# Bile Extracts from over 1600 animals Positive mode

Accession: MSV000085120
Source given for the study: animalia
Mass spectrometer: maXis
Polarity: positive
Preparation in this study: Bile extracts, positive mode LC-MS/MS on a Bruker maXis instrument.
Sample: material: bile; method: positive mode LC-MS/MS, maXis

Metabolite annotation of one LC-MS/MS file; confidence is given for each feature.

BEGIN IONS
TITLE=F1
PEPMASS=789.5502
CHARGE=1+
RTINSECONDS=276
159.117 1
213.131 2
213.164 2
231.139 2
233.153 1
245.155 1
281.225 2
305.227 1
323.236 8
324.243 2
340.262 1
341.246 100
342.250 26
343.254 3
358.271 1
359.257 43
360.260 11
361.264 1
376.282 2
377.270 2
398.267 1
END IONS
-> The ion is C46H77O10+. Class: Steroids and steroid derivatives.
Peaks:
- 359.257 C23H35O3+
- 341.246 C23H33O2+
- 323.236 C23H31O+
Chance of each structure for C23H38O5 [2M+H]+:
- Norcholic acid, CC(CC(=O)O)C1CCC2C3C(O)CC4CC(O)CCC4(C)C3CC(O)C12C, p=30%
- Noravicholic acid, CC(CC(=O)O)C1C(O)CC2C3C(O)CC4CC(O)CCC4(C)C3CCC21C, p=16%
- not listed, p=54%

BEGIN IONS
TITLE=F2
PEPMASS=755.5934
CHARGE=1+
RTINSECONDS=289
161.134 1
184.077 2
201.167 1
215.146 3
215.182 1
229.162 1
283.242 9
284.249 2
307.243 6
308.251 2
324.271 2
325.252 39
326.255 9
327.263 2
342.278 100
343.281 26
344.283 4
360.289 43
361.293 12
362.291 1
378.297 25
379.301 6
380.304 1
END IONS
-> The ion is C46H79N2O6+. Class: Steroids and steroid derivatives.
Peaks:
- 360.289 C23H38NO2+
- 342.278 C23H36NO+
- 325.252 C23H33O+
- 307.243 C23H31+
- 283.242 C21H31+

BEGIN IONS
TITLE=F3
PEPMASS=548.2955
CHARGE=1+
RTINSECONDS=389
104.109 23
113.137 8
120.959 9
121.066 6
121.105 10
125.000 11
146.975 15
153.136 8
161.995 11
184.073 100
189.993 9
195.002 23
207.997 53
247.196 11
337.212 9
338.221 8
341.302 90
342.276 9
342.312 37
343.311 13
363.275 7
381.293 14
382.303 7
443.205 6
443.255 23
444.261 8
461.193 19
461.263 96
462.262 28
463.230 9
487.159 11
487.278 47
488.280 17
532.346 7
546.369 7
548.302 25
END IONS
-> The ion is C24H48NNaO9P+. Class: Glycerophospholipids.
Peaks:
- 487.278 C23H45NaO7P+ (CH3NO2 lost)
- 461.193 C19H35NaO9P+ (C5H13N lost)
- 342.312 C22H41NNa+
- 341.302 C21H41O3+
- 207.997 C3H8NNaO6P+
- 195.002 C3H9NaO6P+
- 161.995 C4H5NO4P+
- 121.066 C8H9O+

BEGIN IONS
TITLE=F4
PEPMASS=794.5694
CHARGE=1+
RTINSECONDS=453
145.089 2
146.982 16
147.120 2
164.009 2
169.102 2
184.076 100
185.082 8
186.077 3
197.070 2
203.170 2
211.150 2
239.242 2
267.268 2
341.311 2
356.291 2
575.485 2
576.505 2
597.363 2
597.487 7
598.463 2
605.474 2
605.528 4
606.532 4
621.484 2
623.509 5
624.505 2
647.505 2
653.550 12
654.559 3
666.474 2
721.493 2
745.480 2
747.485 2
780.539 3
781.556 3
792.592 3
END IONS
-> The ion is C45H81NO8P+. Class: Glycerophospholipids.
Peaks:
- 653.550 C43H73O4+ (C2H8NO4P lost)
- 184.076 C12H10NO+
- 146.982 C4H4O4P+
